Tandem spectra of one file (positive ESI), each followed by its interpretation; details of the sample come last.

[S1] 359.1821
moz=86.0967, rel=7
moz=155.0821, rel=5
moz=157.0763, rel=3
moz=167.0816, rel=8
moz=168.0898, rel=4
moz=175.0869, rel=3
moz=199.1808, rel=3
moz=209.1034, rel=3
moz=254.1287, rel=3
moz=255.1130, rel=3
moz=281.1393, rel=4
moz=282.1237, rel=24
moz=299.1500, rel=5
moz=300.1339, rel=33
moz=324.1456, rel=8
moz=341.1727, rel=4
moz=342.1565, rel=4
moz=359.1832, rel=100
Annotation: Ion C17H23N6O3+, likely [M+H]+ of C17H22N6O3; structure open. Retention 1.2 min.
Chance of each structure for C17H22N6O3 [M+H]+: NC(N)=NCCCC1NC(=O)C2CC3(O)c4ccccc4NC3N2C1=O 0.49; other 0.51
Peak assignments: 86.0967 C5H12N+; 155.0821 C7H11N2O2+; 157.0763 C10H9N2+; 167.0816 C8H11N2O2+ loss of C9H12N4O; 168.0898 C8H12N2O2+•; 175.0869 C10H11N2O+ loss of C7H12N4O2; 209.1034 C9H13N4O2+ loss of C8H10N2O; 254.1287 C15H16N3O+ loss of C2H7N3O2; 255.1130 C15H15N2O2+ loss of C2H8N4O; 281.1393 C16H17N4O+ loss of CH6N2O2; 282.1237 C16H16N3O2+ loss of CH7N3O; 299.1500 C16H19N4O2+ loss of CH4N2O; 300.1339 C16H18N3O3+ loss of CH5N3; 324.1456 C17H18N5O2+ loss of H2O + NH3; 341.1727 C17H21N6O2+ loss of H2O; 342.1565 C17H20N5O3+ loss of NH3; 359.1832 C17H23N6O3+ (precursor)

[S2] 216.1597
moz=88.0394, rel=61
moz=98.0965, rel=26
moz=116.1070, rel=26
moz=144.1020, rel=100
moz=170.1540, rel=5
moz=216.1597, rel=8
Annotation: Composition C11H22NO3+; not identified further. Class: Carboxylic acids and derivatives. Retention 1.4 min.
Peak assignments: 88.0394 C3H6NO2+ loss of C8H16O; 98.0965 C6H12N+ loss of C5H10O3; 116.1070 C6H14NO+ loss of C5H8O2; 144.1020 C7H14NO2+ loss of C4H8O; 170.1540 C10H20NO+ loss of CH2O2; 216.1597 C11H22NO3+ (precursor)

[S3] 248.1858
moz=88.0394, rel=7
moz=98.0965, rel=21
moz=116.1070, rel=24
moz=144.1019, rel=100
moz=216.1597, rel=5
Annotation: Ion C12H26NO4+, likely [M+H]+ of C12H25NO4; structure open. Class: Carboxylic acids and derivatives. Retention 1.4 min.
Peak assignments: 88.0394 C3H6NO2+ loss of C9H20O2; 98.0965 C6H12N+ loss of C6H14O4; 116.1070 C6H14NO+ loss of C6H12O3; 144.1019 C7H14NO2+ loss of C5H12O2; 216.1597 C11H22NO3+ loss of CH4O

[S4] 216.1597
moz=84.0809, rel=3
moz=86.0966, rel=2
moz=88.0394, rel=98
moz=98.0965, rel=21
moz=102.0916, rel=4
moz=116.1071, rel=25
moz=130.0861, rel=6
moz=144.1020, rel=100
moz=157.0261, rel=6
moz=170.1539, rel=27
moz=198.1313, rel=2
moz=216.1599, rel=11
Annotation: Composition C11H22NO3+; not identified further. Class: Carboxylic acids and derivatives. Retention 1.3 min.
Peak assignments: 88.0394 C3H6NO2+ loss of C8H16O; 98.0965 C6H12N+ loss of C5H10O3; 116.1071 C6H14NO+ loss of C5H8O2; 130.0861 C6H12NO2+ loss of C5H10O; 144.1020 C7H14NO2+ loss of C4H8O; 170.1539 C10H20NO+ loss of CH2O2; 216.1599 C11H22NO3+ (precursor)

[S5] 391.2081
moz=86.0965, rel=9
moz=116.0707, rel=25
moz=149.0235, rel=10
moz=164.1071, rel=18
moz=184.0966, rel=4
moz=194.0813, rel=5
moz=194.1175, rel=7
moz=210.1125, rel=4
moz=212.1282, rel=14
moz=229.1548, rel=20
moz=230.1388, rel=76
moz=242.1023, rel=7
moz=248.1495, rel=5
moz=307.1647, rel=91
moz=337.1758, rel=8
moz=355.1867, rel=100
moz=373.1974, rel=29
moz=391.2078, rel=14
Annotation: Ion C17H31N2O8+, likely [M+H]+ of C17H30N2O8; structure open. Class: Carboxylic acids and derivatives. Retention 1.5 min.
Chance of each structure for C17H30N2O8 [M+H]+: CC(C)CC(NCC(=O)C(O)C(O)C(O)CO)C(=O)N1CCCC1C(=O)O (in silico) 0.15; other 0.85
Peak assignments: 86.0965 C5H12N+; 116.0707 C5H10NO2+; 149.0235 C8H5O3+; 164.1071 C10H14NO+; 194.0813 C10H12NO3+ loss of C7H19NO5; 194.1175 C11H16NO2+ loss of C6H15NO6; 210.1125 C11H16NO3+ loss of C6H15NO5; 212.1282 C11H18NO3+ loss of C6H13NO5; 229.1548 C11H21N2O3+ loss of C6H10O5; 230.1388 C11H20NO4+ loss of C6H11NO4; 242.1023 C11H16NO5+ loss of C6H15NO3; 248.1495 C11H22NO5+ loss of C6H9NO3; 307.1647 C16H23N2O4+ loss of CH8O4; 337.1758 C17H25N2O5+ loss of 3 H2O; 355.1867 C17H27N2O6+ loss of 2 H2O; 373.1974 C17H29N2O7+ loss of H2O; 391.2078 C17H31N2O8+ (precursor)

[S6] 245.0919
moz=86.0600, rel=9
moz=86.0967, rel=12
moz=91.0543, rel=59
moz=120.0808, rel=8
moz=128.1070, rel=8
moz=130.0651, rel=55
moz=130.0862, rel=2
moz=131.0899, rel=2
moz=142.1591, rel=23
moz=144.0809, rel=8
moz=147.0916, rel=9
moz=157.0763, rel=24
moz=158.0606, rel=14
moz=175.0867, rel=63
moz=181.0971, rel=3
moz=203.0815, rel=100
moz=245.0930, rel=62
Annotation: Composition C13H13N2O3+; not identified further. Retention 1.4 min.
Peak assignments: 86.0600 C4H8NO+ loss of C9H5NO2; 91.0543 C7H7+ loss of C6H6N2O3; 120.0808 C8H10N+ loss of C5H3NO3; 130.0651 C9H8N+ loss of C4H5NO3; 144.0809 C10H10N+ loss of C3H3NO3; 147.0916 C9H11N2+ loss of C4H2O3; 157.0763 C10H9N2+ loss of C3H4O3; 158.0606 C10H8NO+ loss of C3H5NO2; 175.0867 C10H11N2O+ loss of C3H2O2; 203.0815 C11H11N2O2+ loss of C2H2O; 245.0930 C13H13N2O3+ (precursor)

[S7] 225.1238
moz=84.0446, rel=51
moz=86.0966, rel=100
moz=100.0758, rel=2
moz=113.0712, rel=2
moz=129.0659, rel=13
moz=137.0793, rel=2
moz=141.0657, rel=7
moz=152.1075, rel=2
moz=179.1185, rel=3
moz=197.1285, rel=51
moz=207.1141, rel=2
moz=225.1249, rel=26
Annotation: Composition C11H17N2O3+; not identified further. Class: Carboxylic acids and derivatives. Retention 1.3 min.
Peak assignments: 84.0446 C4H6NO+ loss of C7H11NO2; 86.0966 C5H12N+ loss of C6H5NO3; 129.0659 C5H9N2O2+ loss of C6H8O; 141.0657 C6H9N2O2+ loss of C5H8O; 197.1285 C10H17N2O2+ loss of CO; 225.1249 C11H17N2O3+ (precursor)

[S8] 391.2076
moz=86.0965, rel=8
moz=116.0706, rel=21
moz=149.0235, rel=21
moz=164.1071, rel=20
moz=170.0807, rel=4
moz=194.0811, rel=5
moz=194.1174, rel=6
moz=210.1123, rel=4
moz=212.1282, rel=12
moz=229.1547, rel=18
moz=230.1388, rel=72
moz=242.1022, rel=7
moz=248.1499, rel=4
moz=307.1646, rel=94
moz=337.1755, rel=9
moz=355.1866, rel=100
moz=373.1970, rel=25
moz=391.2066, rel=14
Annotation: Ion C17H31N2O8+, likely [M+H]+ of C17H30N2O8; structure open. Class: Carboxylic acids and derivatives. Retention 1.4 min.
Chance of each structure for C17H30N2O8 [M+H]+: CC(C)CC(NCC(=O)C(O)C(O)C(O)CO)C(=O)N1CCCC1C(=O)O (in silico) 0.15; other 0.85
Peak assignments: 86.0965 C5H12N+; 116.0706 C5H10NO2+; 149.0235 C8H5O3+; 164.1071 C10H14NO+; 170.0807 C8H12NO3+; 194.0811 C10H12NO3+ loss of C7H19NO5; 194.1174 C11H16NO2+ loss of C6H15NO6; 210.1123 C11H16NO3+ loss of C6H15NO5; 212.1282 C11H18NO3+ loss of C6H13NO5; 229.1547 C11H21N2O3+ loss of C6H10O5; 230.1388 C11H20NO4+ loss of C6H11NO4; 242.1022 C11H16NO5+ loss of C6H15NO3; 307.1646 C16H23N2O4+ loss of CH8O4; 337.1755 C17H25N2O5+ loss of 3 H2O; 355.1866 C17H27N2O6+ loss of 2 H2O; 373.1970 C17H29N2O7+ loss of H2O; 391.2066 C17H31N2O8+ (precursor)

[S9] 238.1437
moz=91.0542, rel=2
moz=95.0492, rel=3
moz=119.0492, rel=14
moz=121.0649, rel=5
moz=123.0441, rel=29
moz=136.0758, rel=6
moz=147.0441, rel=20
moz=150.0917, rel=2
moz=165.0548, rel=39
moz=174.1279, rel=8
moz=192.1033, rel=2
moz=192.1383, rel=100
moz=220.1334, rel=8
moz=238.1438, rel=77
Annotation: Ion C13H20NO3+, likely [M+H]+ of C13H19NO3; structure open. Class: Carboxylic acids and derivatives. Retention 1.3 min.
Chance of each structure for C13H19NO3 [M+H]+: 2-(butylamino)-3-(4-hydroxyphenyl)propanoic acid, CCCCNC(Cc1ccc(O)cc1)C(=O)O 0.25; other 0.75
Peak assignments: 119.0492 C8H7O+ loss of C5H13NO2; 121.0649 C8H9O+ loss of C5H11NO2; 123.0441 C7H7O2+ loss of C6H13NO; 136.0758 C8H10NO+ loss of C5H10O2; 165.0548 C9H9O3+ loss of C4H11N; 174.1279 C12H16N+ loss of CH2O2 + H2O; 192.1383 C12H18NO+ loss of CH2O2; 220.1334 C13H18NO2+ loss of H2O; 238.1438 C13H20NO3+ (precursor)

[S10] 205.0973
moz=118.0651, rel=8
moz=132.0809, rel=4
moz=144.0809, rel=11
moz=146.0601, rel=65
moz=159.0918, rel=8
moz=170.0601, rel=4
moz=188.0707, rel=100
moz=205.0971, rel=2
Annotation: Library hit: Tryptophan; C11H12N2O2; [M+H]+; NC(Cc1c[nH]c2ccccc12)C(=O)O. Alternative with the same formula: O=C(O)CNCc1c[nH]c2ccccc12. Belongs to Indoles and derivatives. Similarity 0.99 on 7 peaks. Retention 1.2 min.
Peak assignments: 118.0651 C8H8N+ loss of C3H5NO2; 132.0809 C9H10N+ loss of C2H3NO2; 144.0809 C10H10N+ loss of CH3NO2; 146.0601 C9H8NO+ loss of C2H5NO; 159.0918 C10H11N2+ loss of CH2O2; 170.0601 C11H8NO+ loss of H2O + NH3; 188.0707 C11H10NO2+ loss of NH3; 205.0971 C11H13N2O2+ (precursor)

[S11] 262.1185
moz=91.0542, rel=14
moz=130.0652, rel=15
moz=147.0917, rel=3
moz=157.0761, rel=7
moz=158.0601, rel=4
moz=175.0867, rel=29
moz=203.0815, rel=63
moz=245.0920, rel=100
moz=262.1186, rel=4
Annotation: Composition C13H16N3O3+; not identified further. Retention 1.3 min.
Peak assignments: 91.0542 C7H7+ loss of C6H9N3O3; 130.0652 C9H8N+ loss of C4H8N2O3; 157.0761 C10H9N2+ loss of C3H7NO3; 175.0867 C10H11N2O+ loss of C3H5NO2; 203.0815 C11H11N2O2+ loss of C2H5NO; 245.0920 C13H13N2O3+ loss of NH3; 262.1186 C13H16N3O3+ (precursor)

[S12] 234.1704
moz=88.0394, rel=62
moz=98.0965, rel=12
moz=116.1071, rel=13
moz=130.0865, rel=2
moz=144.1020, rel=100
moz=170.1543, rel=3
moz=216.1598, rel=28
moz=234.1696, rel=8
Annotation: Ion C11H24NO4+, likely [M+H]+ of C11H23NO4; structure open. Class: Carboxylic acids and derivatives. Retention 1.3 min.
Chance of each structure for C11H23NO4 [M+H]+: CC(C)CC(NCC(O)C(C)(C)O)C(=O)O (in silico) 0.20; other 0.80
Peak assignments: 88.0394 C3H6NO2+ loss of C8H18O2; 98.0965 C6H12N+ loss of C5H12O4; 116.1071 C6H14NO+ loss of C5H10O3; 144.1020 C7H14NO2+ loss of C4H10O2; 216.1598 C11H22NO3+ loss of H2O; 234.1696 C11H24NO4+ (precursor)

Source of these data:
Sample origin: Amycolatopsis
Acquired on: Q-Exactive
Study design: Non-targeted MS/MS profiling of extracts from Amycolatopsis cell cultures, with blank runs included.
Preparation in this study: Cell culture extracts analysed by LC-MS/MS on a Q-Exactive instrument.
Method: Q-Exactive LC-MS/MS
Material: cell culture extract
Dataset: Amycolatopsis Extracts
MassIVE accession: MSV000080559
